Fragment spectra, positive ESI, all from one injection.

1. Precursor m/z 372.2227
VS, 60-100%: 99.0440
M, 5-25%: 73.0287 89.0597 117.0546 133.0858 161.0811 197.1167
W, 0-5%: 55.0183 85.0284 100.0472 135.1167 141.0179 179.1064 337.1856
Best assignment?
Likely formula C15H30O9 ([M+NH4]+, ion C15H34NO9+). Confidence 0.97. Retention time: 147 s.
Annotated peaks: m/z 73.0287 C3H5O2+; m/z 89.0597 C4H9O2+; m/z 99.0440 C5H7O2+; m/z 117.0546 C5H9O3+; m/z 133.0858 C6H13O3+; m/z 161.0811 C7H13O4+; m/z 179.1064 C11H15O2+; m/z 197.1167 C11H17O3+
Candidates for C15H30O9 [M+NH4]+, with the chance of each: O=C(O)CCOCCOCCOCCOCCOCCOCCO: 0.30; O=C(CCOCCOCCOCCO)OCCOCCOCCO (in silico): 0.08; none of these: 0.62

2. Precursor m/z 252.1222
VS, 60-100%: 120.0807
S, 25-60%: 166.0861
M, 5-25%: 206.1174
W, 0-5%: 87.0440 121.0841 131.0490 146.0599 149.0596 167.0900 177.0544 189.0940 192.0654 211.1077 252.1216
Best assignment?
Likely formula C13H17NO4 ([M+H]+, ion C13H18NO4+). Class: Carboxylic acids and derivatives. Confidence 0.99. Retention time: 157 s.
Annotated peaks: m/z 87.0440 C4H7O2+; m/z 120.0807 C8H10N+; m/z 146.0599 C9H8NO+; m/z 166.0861 C9H12NO2+ (loss of C4H6O2); m/z 206.1174 C12H16NO2+ (loss of CH2O2); m/z 252.1216 C13H18NO4+ (precursor)

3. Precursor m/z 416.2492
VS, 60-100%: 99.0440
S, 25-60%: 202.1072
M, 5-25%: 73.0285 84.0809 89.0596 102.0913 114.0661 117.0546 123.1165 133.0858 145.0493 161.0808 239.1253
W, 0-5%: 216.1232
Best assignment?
The ion is C17H38NO10+. Confidence 0.94. Retention time: 159 s.
Annotated peaks: m/z 73.0285 C3H5O2+; m/z 89.0596 C4H9O2+; m/z 99.0440 C5H7O2+; m/z 117.0546 C5H9O3+; m/z 123.1165 C9H15+; m/z 133.0858 C6H13O3+; m/z 145.0493 C6H9O4+; m/z 161.0808 C7H13O4+; m/z 202.1072 C9H16NO4+; m/z 216.1232 C10H18NO4+

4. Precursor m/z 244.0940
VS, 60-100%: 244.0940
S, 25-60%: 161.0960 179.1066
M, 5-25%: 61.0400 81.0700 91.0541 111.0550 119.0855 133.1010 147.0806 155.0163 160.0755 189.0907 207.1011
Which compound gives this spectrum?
The ion is C12H15NNaO3+. This ion alone may not settle the call. Confidence 0.97. Retention time: 161 s.
Annotated peaks: m/z 81.0700 C6H9+; m/z 91.0541 C7H7+; m/z 119.0855 C9H11+; m/z 133.1010 C10H13+; m/z 147.0806 C10H11O+ (loss of C2H4NNaO2); m/z 160.0755 C10H10NO+ (loss of C2H5NaO2); m/z 161.0960 C11H13O+ (loss of CH2NNaO2); m/z 179.1066 C11H15O2+ (loss of CNNaO); m/z 189.0907 C12H13O2+ (loss of H2NNaO); m/z 207.1011 C12H15O3+ (loss of NNa); m/z 244.0940 C12H15NNaO3+ (precursor)

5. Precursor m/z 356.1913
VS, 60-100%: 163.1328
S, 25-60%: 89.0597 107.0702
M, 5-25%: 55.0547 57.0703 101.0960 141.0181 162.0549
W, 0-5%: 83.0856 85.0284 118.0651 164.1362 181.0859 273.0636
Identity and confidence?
Likely formula C14H26O9 ([M+NH4]+, ion C14H30NO9+). Class: Organooxygen compounds. Confidence 0.99. Retention time: 161 s.
Annotated peaks: m/z 55.0547 C4H7+; m/z 57.0703 C4H9+; m/z 85.0284 C4H5O2+; m/z 89.0597 C4H9O2+; m/z 101.0960 C6H13O+; m/z 107.0702 C4H11O3+; m/z 141.0181 C6H5O4+; m/z 162.0549 C9H8NO2+; m/z 163.1328 C8H19O3+
Candidates for C14H26O9 [M+NH4]+, with the chance of each: CCCCOCCOCCOC1OC(C(=O)O)C(O)C(O)C1O (in silico): 0.22; none of these: 0.78

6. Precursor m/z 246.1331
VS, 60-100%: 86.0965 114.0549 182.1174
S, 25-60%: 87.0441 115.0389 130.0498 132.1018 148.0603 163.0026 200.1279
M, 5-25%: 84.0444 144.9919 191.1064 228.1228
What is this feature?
Likely formula C11H19NO5 ([M+H]+, ion C11H20NO5+). Class: Carboxylic acids and derivatives. Confidence 1.00. Retention time: 163 s.
Annotated peaks: m/z 84.0444 C4H6NO+; m/z 86.0965 C5H12N+; m/z 87.0441 C4H7O2+; m/z 114.0549 C5H8NO2+; m/z 115.0389 C5H7O3+; m/z 130.0498 C5H8NO3+; m/z 132.1018 C6H14NO2+; m/z 148.0603 C5H10NO4+ (loss of C6H10O); m/z 182.1174 C10H16NO2+ (loss of CH2O2 + H2O); m/z 200.1279 C10H18NO3+ (loss of CH2O2); m/z 228.1228 C11H18NO4+ (loss of H2O)
Candidates for C11H19NO5 [M+H]+, with the chance of each: 2-(4-carboxybutanoylamino)-3-methylpentanoic acid, CCC(C)C(NC(=O)CCCC(=O)O)C(=O)O: 0.16; none of these: 0.84

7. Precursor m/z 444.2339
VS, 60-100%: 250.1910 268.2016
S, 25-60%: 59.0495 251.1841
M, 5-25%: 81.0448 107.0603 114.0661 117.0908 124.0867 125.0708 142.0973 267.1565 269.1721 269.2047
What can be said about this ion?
Likely formula C20H33N3O8 ([M+H]+, ion C20H34N3O8+). Confidence 0.96. Retention time: 164 s.
Annotated peaks: m/z 59.0495 C3H7O+; m/z 81.0448 C4H5N2+; m/z 107.0603 C6H7N2+; m/z 114.0661 C4H8N3O+; m/z 117.0908 C6H13O2+; m/z 124.0867 C6H10N3+; m/z 125.0708 C6H9N2O+; m/z 142.0973 C6H12N3O+; m/z 250.1910 C14H24N3O+; m/z 267.1565 C13H21N3O3+•; m/z 268.2016 C14H26N3O2+
Candidates for C20H33N3O8 [M+H]+, with the chance of each: CCCCCCCC(=O)NC(COC1OC(C(=O)O)C(O)C(O)C1O)Cc1cnc[nH]1 (in silico): 0.13; none of these: 0.87

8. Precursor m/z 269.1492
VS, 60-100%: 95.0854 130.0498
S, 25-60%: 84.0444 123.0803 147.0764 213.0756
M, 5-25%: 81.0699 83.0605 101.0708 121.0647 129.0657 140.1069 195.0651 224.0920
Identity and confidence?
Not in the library, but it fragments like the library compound (CC=CC=CC(=O)NC(CCC(N)=O)C(=O)O) offset by +28.0313 = +C2H4. 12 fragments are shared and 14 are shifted. Formula C13H20N2O4, [M+H]+. The link is tentative. Retention time: 165 s.
Annotated peaks: m/z 81.0699 C6H9+; m/z 83.0605 C4H7N2+; m/z 84.0444 C4H6NO+; m/z 95.0854 C7H11+; m/z 101.0708 C4H9N2O+; m/z 121.0647 C8H9O+; m/z 123.0803 C8H11O+; m/z 129.0657 C5H9N2O2+; m/z 130.0498 C5H8NO3+; m/z 140.1069 C8H14NO+; m/z 147.0764 C5H11N2O3+; m/z 224.0920 C11H14NO4+ (loss of C2H7N)

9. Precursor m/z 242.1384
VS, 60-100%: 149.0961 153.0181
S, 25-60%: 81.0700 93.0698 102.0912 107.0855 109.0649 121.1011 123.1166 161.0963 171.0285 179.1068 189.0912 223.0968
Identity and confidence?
The ion is C12H20NO4+. Confidence 0.91. Retention time: 167 s.
Annotated peaks: m/z 81.0700 C6H9+; m/z 93.0698 C7H9+; m/z 102.0912 C5H12NO+; m/z 107.0855 C8H11+; m/z 109.0649 C7H9O+; m/z 121.1011 C9H13+; m/z 123.1166 C9H15+; m/z 149.0961 C10H13O+ (loss of C2H7NO3); m/z 161.0963 C11H13O+ (loss of CH7NO3); m/z 179.1068 C11H15O2+ (loss of CH5NO2); m/z 189.0912 C12H13O2+ (loss of 2 H2O + NH3)

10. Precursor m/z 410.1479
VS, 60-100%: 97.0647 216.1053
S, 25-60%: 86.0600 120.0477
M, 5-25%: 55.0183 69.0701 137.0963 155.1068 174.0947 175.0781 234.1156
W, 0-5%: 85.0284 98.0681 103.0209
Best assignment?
Likely formula C16H27NO9S ([M+H]+, ion C16H28NO9S+). Confidence 0.95. Retention time: 167 s.
Annotated peaks: m/z 55.0183 C3H3O+; m/z 69.0701 C5H9+; m/z 86.0600 C4H8NO+; m/z 97.0647 C6H9O+; m/z 120.0477 C4H10NOS+; m/z 137.0963 C9H13O+; m/z 155.1068 C9H15O2+; m/z 174.0947 C8H16NOS+; m/z 175.0781 C8H15O2S+; m/z 216.1053 C10H18NO2S+; m/z 234.1156 C10H20NO3S+

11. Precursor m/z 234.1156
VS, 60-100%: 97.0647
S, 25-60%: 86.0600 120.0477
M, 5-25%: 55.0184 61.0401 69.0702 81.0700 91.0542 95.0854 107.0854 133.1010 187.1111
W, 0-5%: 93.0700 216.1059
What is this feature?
The ion is C10H20NO3S+. Class: Fatty Acyls. Confidence 0.99. Retention time: 168 s.
Annotated peaks: m/z 55.0184 C3H3O+; m/z 69.0702 C5H9+; m/z 81.0700 C6H9+; m/z 86.0600 C4H8NO+; m/z 91.0542 C7H7+; m/z 93.0700 C7H9+; m/z 95.0854 C7H11+; m/z 97.0647 C6H9O+; m/z 107.0854 C8H11+; m/z 120.0477 C4H10NOS+; m/z 133.1010 C10H13+; m/z 216.1059 C10H18NO2S+ (loss of H2O)

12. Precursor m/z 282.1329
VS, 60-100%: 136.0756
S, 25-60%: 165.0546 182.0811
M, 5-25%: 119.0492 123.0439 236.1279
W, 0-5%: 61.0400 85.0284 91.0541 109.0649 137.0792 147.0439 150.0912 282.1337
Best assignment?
Likely formula C14H19NO5 ([M+H]+, ion C14H20NO5+). Confidence 0.99. Retention time: 169 s.
Annotated peaks: m/z 119.0492 C8H7O+; m/z 123.0439 C7H7O2+; m/z 136.0756 C8H10NO+; m/z 165.0546 C9H9O3+; m/z 182.0811 C9H12NO3+; m/z 236.1279 C13H18NO3+ (loss of CH2O2); m/z 282.1337 C14H20NO5+ (precursor)
Candidates for C14H19NO5 [M+H]+, with the chance of each: CC(C)C(O)C(=O)NC(Cc1ccc(O)cc1)C(=O)O (in silico): 0.11; none of these: 0.89

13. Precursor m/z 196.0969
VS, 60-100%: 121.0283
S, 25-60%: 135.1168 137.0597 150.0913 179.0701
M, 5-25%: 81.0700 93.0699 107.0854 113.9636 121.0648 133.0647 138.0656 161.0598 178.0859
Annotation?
The ion is C10H14NO3+. Confidence 1.00. Retention time: 170 s.
Annotated peaks: m/z 81.0700 C6H9+; m/z 93.0699 C7H9+; m/z 107.0854 C8H11+ (loss of C2H3NO3); m/z 121.0283 C7H5O2+ (loss of C3H9NO); m/z 121.0648 C8H9O+ (loss of C2H5NO2); m/z 133.0647 C9H9O+ (loss of CH5NO2); m/z 137.0597 C8H9O2+ (loss of C2H5NO); m/z 150.0913 C9H12NO+ (loss of CH2O2); m/z 161.0598 C10H9O2+ (loss of H2O + NH3); m/z 178.0859 C10H12NO2+ (loss of H2O); m/z 179.0701 C10H11O3+ (loss of NH3)

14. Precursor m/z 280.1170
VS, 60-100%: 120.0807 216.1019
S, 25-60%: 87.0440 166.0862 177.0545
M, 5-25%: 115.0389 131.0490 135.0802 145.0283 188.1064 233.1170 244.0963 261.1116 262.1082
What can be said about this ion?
Likely formula C14H17NO5 ([M+H]+, ion C14H18NO5+). Class: Carboxylic acids and derivatives. Confidence 0.95. Retention time: 171 s.
Annotated peaks: m/z 87.0440 C4H7O2+; m/z 115.0389 C5H7O3+; m/z 120.0807 C8H10N+; m/z 131.0490 C9H7O+; m/z 135.0802 C9H11O+; m/z 145.0283 C9H5O2+; m/z 166.0862 C9H12NO2+; m/z 177.0545 C10H9O3+; m/z 188.1064 C12H14NO+ (loss of C2H4O4); m/z 216.1019 C13H14NO2+ (loss of CH2O2 + H2O); m/z 244.0963 C14H14NO3+ (loss of 2 H2O); m/z 262.1082 C14H16NO4+ (loss of H2O)
Candidates for C14H17NO5 [M+H]+, with the chance of each: 5-[[(1S)-1-carboxy-2-phenylethyl]amino]-5-oxopentanoic acid, O=C(O)CCCC(=O)NC(Cc1ccccc1)C(=O)O: 0.14; CC(CC(=O)NC(Cc1ccccc1)C(=O)O)C(=O)O (in silico): 0.04; CC(CC(=O)O)C(=O)NC(Cc1ccccc1)C(=O)O (in silico): 0.04; none of these: 0.78

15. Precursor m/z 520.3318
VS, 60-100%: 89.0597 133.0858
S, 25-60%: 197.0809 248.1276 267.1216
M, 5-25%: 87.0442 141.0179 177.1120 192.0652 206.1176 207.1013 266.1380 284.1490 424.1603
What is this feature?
The ion is C22H50NO12+. Class: Organooxygen compounds. Confidence 0.97. Retention time: 173 s.
Annotated peaks: m/z 87.0442 C4H7O2+; m/z 89.0597 C4H9O2+; m/z 133.0858 C6H13O3+; m/z 141.0179 C6H5O4+; m/z 177.1120 C8H17O4+; m/z 192.0652 C10H10NO3+; m/z 197.0809 C10H13O4+; m/z 206.1176 C12H16NO2+; m/z 207.1013 C12H15O3+; m/z 248.1276 C14H18NO3+; m/z 266.1380 C14H20NO4+; m/z 267.1216 C14H19O5+; m/z 284.1490 C14H22NO5+

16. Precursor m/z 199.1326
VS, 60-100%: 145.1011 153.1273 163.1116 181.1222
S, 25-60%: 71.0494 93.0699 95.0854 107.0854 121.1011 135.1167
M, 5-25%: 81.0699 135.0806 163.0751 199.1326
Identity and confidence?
Likely formula C11H18O3 ([M+H]+, ion C11H19O3+). Confidence 0.86. Retention time: 173 s.
Annotated peaks: m/z 71.0494 C4H7O+; m/z 81.0699 C6H9+; m/z 93.0699 C7H9+; m/z 95.0854 C7H11+; m/z 107.0854 C8H11+ (loss of C3H8O3); m/z 121.1011 C9H13+ (loss of C2H6O3); m/z 135.0806 C9H11O+ (loss of C2H8O2); m/z 135.1167 C10H15+ (loss of CH2O2 + H2O); m/z 145.1011 C11H13+ (loss of 3 H2O); m/z 153.1273 C10H17O+ (loss of CH2O2); m/z 163.1116 C11H15O+ (loss of 2 H2O); m/z 181.1222 C11H17O2+ (loss of H2O); m/z 199.1326 C11H19O3+ (precursor)

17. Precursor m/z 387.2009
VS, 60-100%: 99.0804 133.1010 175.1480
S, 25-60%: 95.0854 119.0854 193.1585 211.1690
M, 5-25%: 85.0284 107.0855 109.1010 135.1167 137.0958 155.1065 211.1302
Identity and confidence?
The ion is C19H31O8+. Confidence 0.99. Retention time: 175 s.
Annotated peaks: m/z 85.0284 C4H5O2+; m/z 95.0854 C7H11+; m/z 99.0804 C6H11O+; m/z 107.0855 C8H11+; m/z 109.1010 C8H13+; m/z 119.0854 C9H11+; m/z 133.1010 C10H13+; m/z 135.1167 C10H15+; m/z 137.0958 C9H13O+; m/z 155.1065 C9H15O2+; m/z 175.1480 C13H19+; m/z 193.1585 C13H21O+; m/z 211.1690 C13H23O2+

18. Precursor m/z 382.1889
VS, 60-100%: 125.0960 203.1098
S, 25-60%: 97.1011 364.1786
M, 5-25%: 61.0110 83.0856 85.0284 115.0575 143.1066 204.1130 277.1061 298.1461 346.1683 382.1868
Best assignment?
Tentative composition C16H32NO7S+. Confidence 0.51. Retention time: 191 s.
Annotated peaks: m/z 61.0110 C2H5S+; m/z 83.0856 C6H11+; m/z 85.0284 C4H5O2+; m/z 97.1011 C7H13+; m/z 115.0575 C6H11S+; m/z 125.0960 C8H13O+; m/z 143.1066 C8H15O2+; m/z 203.1098 C10H19O2S+; m/z 298.1461 C15H24NO3S+ (loss of CH8O4); m/z 346.1683 C16H28NO5S+ (loss of 2 H2O); m/z 364.1786 C16H30NO6S+ (loss of H2O); m/z 382.1868 C16H32NO7S+ (precursor)

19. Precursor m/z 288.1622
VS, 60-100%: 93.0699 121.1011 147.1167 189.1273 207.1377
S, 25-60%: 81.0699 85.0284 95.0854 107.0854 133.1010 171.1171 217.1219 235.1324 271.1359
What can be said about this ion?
Tentative composition C14H26NO3S+. Confidence 0.63. Retention time: 191 s.
Annotated peaks: m/z 81.0699 C6H9+; m/z 85.0284 C4H5O2+; m/z 93.0699 C7H9+; m/z 95.0854 C7H11+; m/z 107.0854 C8H11+; m/z 121.1011 C9H13+; m/z 133.1010 C10H13+; m/z 147.1167 C11H15+; m/z 171.1171 C13H15+; m/z 189.1273 C13H17O+ (loss of CH9NO2S); m/z 207.1377 C13H19O2+ (loss of CH7NOS); m/z 271.1359 C14H23O3S+ (loss of NH3)

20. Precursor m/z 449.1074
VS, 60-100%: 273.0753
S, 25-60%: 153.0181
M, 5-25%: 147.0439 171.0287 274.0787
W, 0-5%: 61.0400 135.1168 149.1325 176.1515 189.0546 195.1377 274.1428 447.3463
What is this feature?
The ion is C21H21O11+. Class: Flavonoids. Confidence 0.98. Retention time: 197 s.
Annotated peaks: m/z 147.0439 C9H7O2+; m/z 153.0181 C7H5O4+; m/z 171.0287 C7H7O5+; m/z 273.0753 C15H13O5+

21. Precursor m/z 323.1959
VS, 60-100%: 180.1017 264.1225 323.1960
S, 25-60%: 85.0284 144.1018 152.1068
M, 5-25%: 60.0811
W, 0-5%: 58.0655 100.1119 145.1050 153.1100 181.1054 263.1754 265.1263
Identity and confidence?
The ion is C17H27N2O4+. Confidence 0.99. Retention time: 198 s.
Annotated peaks: m/z 60.0811 C3H10N+; m/z 85.0284 C4H5O2+; m/z 144.1018 C7H14NO2+; m/z 152.1068 C9H14NO+; m/z 180.1017 C10H14NO2+; m/z 264.1225 C14H18NO4+ (loss of C3H9N); m/z 323.1960 C17H27N2O4+ (precursor)

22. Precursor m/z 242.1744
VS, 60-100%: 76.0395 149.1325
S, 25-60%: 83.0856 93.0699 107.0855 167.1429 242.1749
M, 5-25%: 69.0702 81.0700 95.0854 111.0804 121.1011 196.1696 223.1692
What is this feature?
The ion is C13H24NO3+. Class: Carboxylic acids and derivatives. Confidence 1.00. Retention time: 200 s.
Annotated peaks: m/z 69.0702 C5H9+; m/z 76.0395 C2H6NO2+; m/z 81.0700 C6H9+; m/z 83.0856 C6H11+; m/z 93.0699 C7H9+; m/z 95.0854 C7H11+; m/z 107.0855 C8H11+; m/z 111.0804 C7H11O+; m/z 121.1011 C9H13+; m/z 149.1325 C11H17+ (loss of C2H7NO3); m/z 167.1429 C11H19O+ (loss of C2H5NO2); m/z 196.1696 C12H22NO+ (loss of CH2O2); m/z 242.1749 C13H24NO3+ (precursor)

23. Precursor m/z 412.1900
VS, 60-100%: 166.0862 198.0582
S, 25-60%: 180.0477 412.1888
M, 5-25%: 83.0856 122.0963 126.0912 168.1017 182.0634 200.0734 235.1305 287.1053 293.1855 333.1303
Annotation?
The ion is C19H30N3O5S+. Confidence 0.93. Retention time: 201 s.
Annotated peaks: m/z 83.0856 C6H11+; m/z 122.0963 C8H12N+; m/z 126.0912 C7H12NO+; m/z 166.0862 C9H12NO2+; m/z 168.1017 C9H14NO2+; m/z 180.0477 C9H10NOS+; m/z 182.0634 C9H12NOS+; m/z 198.0582 C9H12NO2S+; m/z 200.0734 C9H14NO2S+; m/z 235.1305 C12H17N3O2+•; m/z 287.1053 C12H19N2O4S+; m/z 293.1855 C16H25N2O3+; m/z 412.1888 C19H30N3O5S+ (precursor)

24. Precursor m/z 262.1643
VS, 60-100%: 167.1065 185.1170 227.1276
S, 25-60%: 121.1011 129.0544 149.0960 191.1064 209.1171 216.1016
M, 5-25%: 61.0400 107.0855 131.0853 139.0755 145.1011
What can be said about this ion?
Likely formula C12H20O5 ([M+NH4]+, ion C12H24NO5+). Confidence 0.99. Retention time: 205 s.
Annotated peaks: m/z 107.0855 C8H11+; m/z 121.1011 C9H13+; m/z 129.0544 C6H9O3+; m/z 131.0853 C10H11+; m/z 139.0755 C8H11O2+; m/z 145.1011 C11H13+; m/z 149.0960 C10H13O+; m/z 167.1065 C10H15O2+ (loss of C2H9NO3); m/z 185.1170 C10H17O3+ (loss of C2H7NO2); m/z 191.1064 C12H15O2+ (loss of H9NO3); m/z 209.1171 C12H17O3+ (loss of 2 H2O + NH3); m/z 227.1276 C12H19O4+ (loss of H2O + NH3)

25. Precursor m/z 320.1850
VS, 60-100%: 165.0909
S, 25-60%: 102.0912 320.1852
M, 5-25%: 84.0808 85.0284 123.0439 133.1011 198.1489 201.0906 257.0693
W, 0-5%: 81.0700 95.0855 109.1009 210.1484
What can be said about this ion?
Likely formula C18H25NO4 ([M+H]+, ion C18H26NO4+). Confidence 0.95. Retention time: 206 s.
Annotated peaks: m/z 81.0700 C6H9+; m/z 84.0808 C5H10N+; m/z 85.0284 C4H5O2+; m/z 95.0855 C7H11+; m/z 102.0912 C5H12NO+; m/z 109.1009 C8H13+; m/z 123.0439 C7H7O2+; m/z 133.1011 C10H13+; m/z 165.0909 C10H13O2+; m/z 198.1489 C11H20NO2+; m/z 201.0906 C13H13O2+; m/z 210.1484 C12H20NO2+; m/z 320.1852 C18H26NO4+ (precursor)

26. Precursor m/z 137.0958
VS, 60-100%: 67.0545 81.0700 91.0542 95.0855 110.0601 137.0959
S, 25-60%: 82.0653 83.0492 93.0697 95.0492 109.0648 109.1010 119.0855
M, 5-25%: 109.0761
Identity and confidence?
The ion is C9H13O+. Confidence 1.00. Retention time: 207 s.
Annotated peaks: m/z 67.0545 C5H7+ (loss of C4H6O); m/z 81.0700 C6H9+ (loss of C3H4O); m/z 83.0492 C5H7O+ (loss of C4H6); m/z 91.0542 C7H7+ (loss of C2H6O); m/z 93.0697 C7H9+ (loss of C2H4O); m/z 95.0492 C6H7O+ (loss of C3H6); m/z 95.0855 C7H11+ (loss of C2H2O); m/z 109.0648 C7H9O+ (loss of C2H4); m/z 109.1010 C8H13+ (loss of CO); m/z 119.0855 C9H11+ (loss of H2O); m/z 137.0959 C9H13O+ (precursor)

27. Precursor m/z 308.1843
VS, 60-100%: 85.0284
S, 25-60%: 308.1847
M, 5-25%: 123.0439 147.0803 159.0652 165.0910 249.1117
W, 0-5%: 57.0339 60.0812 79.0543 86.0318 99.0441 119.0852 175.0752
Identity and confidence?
The ion is C17H26NO4+. Confidence 1.00. Retention time: 207 s.
Annotated peaks: m/z 85.0284 C4H5O2+; m/z 123.0439 C7H7O2+; m/z 147.0803 C10H11O+; m/z 159.0652 C7H11O4+; m/z 165.0910 C10H13O2+; m/z 175.0752 C11H11O2+; m/z 249.1117 C14H17O4+ (loss of C3H9N); m/z 308.1847 C17H26NO4+ (precursor)

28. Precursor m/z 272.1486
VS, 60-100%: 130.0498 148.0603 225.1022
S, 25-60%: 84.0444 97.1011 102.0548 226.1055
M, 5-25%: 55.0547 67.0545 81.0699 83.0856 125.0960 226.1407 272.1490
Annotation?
The ion is C13H22NO5+. Class: Carboxylic acids and derivatives. Confidence 0.99. Retention time: 211 s.
Annotated peaks: m/z 55.0547 C4H7+; m/z 67.0545 C5H7+; m/z 81.0699 C6H9+; m/z 83.0856 C6H11+; m/z 84.0444 C4H6NO+; m/z 97.1011 C7H13+; m/z 102.0548 C4H8NO2+; m/z 125.0960 C8H13O+; m/z 130.0498 C5H8NO3+; m/z 148.0603 C5H10NO4+; m/z 272.1490 C13H22NO5+ (precursor)

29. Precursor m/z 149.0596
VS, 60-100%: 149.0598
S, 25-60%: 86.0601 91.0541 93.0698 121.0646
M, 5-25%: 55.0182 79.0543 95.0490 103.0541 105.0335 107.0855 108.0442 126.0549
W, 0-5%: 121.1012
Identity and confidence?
The ion is C9H9O2+. Confidence 0.99. Retention time: 211 s.
Annotated peaks: m/z 55.0182 C3H3O+ (loss of C6H6O); m/z 79.0543 C6H7+ (loss of C3H2O2); m/z 91.0541 C7H7+ (loss of C2H2O2); m/z 93.0698 C7H9+ (loss of C2O2); m/z 95.0490 C6H7O+ (loss of C3H2O); m/z 103.0541 C8H7+ (loss of CH2O2); m/z 105.0335 C7H5O+ (loss of C2H4O); m/z 121.0646 C8H9O+ (loss of CO); m/z 149.0598 C9H9O2+ (precursor)

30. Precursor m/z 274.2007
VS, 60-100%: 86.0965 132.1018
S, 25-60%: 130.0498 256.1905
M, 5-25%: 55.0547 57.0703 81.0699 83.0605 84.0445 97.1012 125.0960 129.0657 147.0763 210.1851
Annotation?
Likely formula C14H27NO4 ([M+H]+, ion C14H28NO4+). Class: Carboxylic acids and derivatives. Confidence 0.99. Retention time: 217 s.
Annotated peaks: m/z 55.0547 C4H7+; m/z 57.0703 C4H9+; m/z 81.0699 C6H9+; m/z 84.0445 C4H6NO+; m/z 86.0965 C5H12N+; m/z 97.1012 C7H13+; m/z 125.0960 C8H13O+; m/z 130.0498 C5H8NO3+; m/z 132.1018 C6H14NO2+; m/z 210.1851 C13H24NO+ (loss of CH2O2 + H2O); m/z 256.1905 C14H26NO3+ (loss of H2O)
Candidates for C14H27NO4 [M+H]+, with the chance of each: CCCCCC(O)CC(=O)NC(CC(C)C)C(=O)O (in silico): 0.13; CC(C)CC(NC(=O)CCCCCC(C)O)C(=O)O (in silico): 0.03; none of these: 0.84

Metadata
Organism or sample type: Homo sapiens
Mass spectrometer: Q Exactive
Preparation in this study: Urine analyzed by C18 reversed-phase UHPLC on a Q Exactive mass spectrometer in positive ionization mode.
Clinical group: type 1 diabetes
Material: urine
Method: C18 RP-UHPLC positive mode, Q Exactive
Title: SEED Grants - - Urine
Accession: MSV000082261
